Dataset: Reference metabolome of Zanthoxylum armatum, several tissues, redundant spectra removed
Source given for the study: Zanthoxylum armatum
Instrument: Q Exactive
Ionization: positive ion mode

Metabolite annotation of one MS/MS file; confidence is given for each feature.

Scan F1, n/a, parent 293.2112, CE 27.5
219.1746 100 C15H23O+
81.0706 44 C6H9+
67.0551 38 C5H7+
91.0549 38 C7H7+
293.2102 36 C18H29O3+ precursor
237.1124 35
95.0862 34 C7H11+
79.0549 33 C6H7+
275.1991 32
93.0705 31 C7H9+
107.0860 25 C8H11+
105.0703 24 C8H9+
57.0344 19 C3H5O+
133.1014 19 C10H13+
119.0857 18 C9H11+
57.0708 18 C4H9+
109.0653 18 C7H9O+
131.0860 17 C10H11+
111.0447 16 C6H7O2+
69.0708 15 C5H9+
209.1163 15
55.0552 15 C4H7+
Interpretation: The ion is C18H29O3+. Estimated probability 1.00.

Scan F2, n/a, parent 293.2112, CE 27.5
275.2009 100 C18H27O2+
107.0860 69 C8H11+
79.0550 39 C6H7+
105.0705 31 C8H9+
81.0706 28 C6H9+
67.0551 26 C5H7+
93.0705 26 C7H9+
91.0548 24 C7H7+
133.1014 21 C10H13+
95.0862 20 C7H11+
119.0860 19 C9H11+
55.0552 19 C4H7+
293.2117 18 C18H29O3+ precursor
97.0653 17 C6H9O+
69.0707 16 C5H9+
149.0964 16 C10H13O+
97.1018 14 C7H13+
145.1014 13 C11H13+
125.0963 12 C8H13O+
55.0188 12 C3H3O+
147.1169 12 C11H15+
257.1902 12 C18H25O+
Interpretation: The ion is C18H29O3+. Estimated probability 0.99.

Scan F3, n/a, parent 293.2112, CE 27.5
275.2007 100 C18H27O2+
107.0860 92 C8H11+
79.0550 54 C6H7+
55.0551 43 C4H7+
91.0549 39 C7H7+
67.0551 39 C5H7+
81.0706 36 C6H9+
93.0706 35 C7H9+
95.0862 34 C7H11+
105.0704 33 C8H9+
293.2105 32 C18H29O3+ precursor
133.1014 26 C10H13+
97.1018 25 C7H13+
69.0707 24 C5H9+
119.0860 23 C9H11+
83.0863 22 C6H11+
125.0962 21 C8H13O+
109.1016 19 C8H13+
121.1014 18 C9H13+
149.0965 16 C10H13O+
189.1121 16
147.1171 15 C11H15+
Interpretation: The ion is C18H29O3+. Estimated probability 0.99.

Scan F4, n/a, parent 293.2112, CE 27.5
81.0706 100 C6H9+
275.2008 97 C18H27O2+
79.0549 58 C6H7+
67.0551 56 C5H7+
107.0860 54 C8H11+
119.0858 54 C9H11+
293.2117 48 C18H29O3+ precursor
91.0549 44 C7H7+
105.0704 44 C8H9+
93.0705 39 C7H9+
95.0861 36 C7H11+
133.1015 33 C10H13+
55.0551 28 C4H7+
109.0654 27 C7H9O+
109.1016 25 C8H13+
69.0707 22 C5H9+
95.0497 22 C6H7O+
121.1014 18 C9H13+
257.1911 18 C18H25O+
149.0965 17 C10H13O+
131.0860 17 C10H11+
147.1168 16 C11H15+
Interpretation: The ion is C18H29O3+. Likely class: Fatty Acyls. Estimated probability 1.00.

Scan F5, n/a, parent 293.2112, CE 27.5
81.0707 100 C6H9+
275.2009 87 C18H27O2+
293.2114 47 C18H29O3+ precursor
67.0551 46 C5H7+
79.0550 43 C6H7+
105.0705 40 C8H9+
119.0859 34 C9H11+
93.0705 33 C7H9+
95.0862 33 C7H11+
91.0549 31 C7H7+
109.0653 28 C7H9O+
107.0861 26 C8H11+
133.1013 26 C10H13+
69.0708 24 C5H9+
55.0552 22 C4H7+
147.1170 20 C11H15+
95.0496 18 C6H7O+
109.1016 17 C8H13+
131.0858 16 C10H11+
123.0809 16 C8H11O+
145.1014 15 C11H13+
149.0963 15 C10H13O+
Interpretation: The ion is C18H29O3+. Estimated probability 1.00.
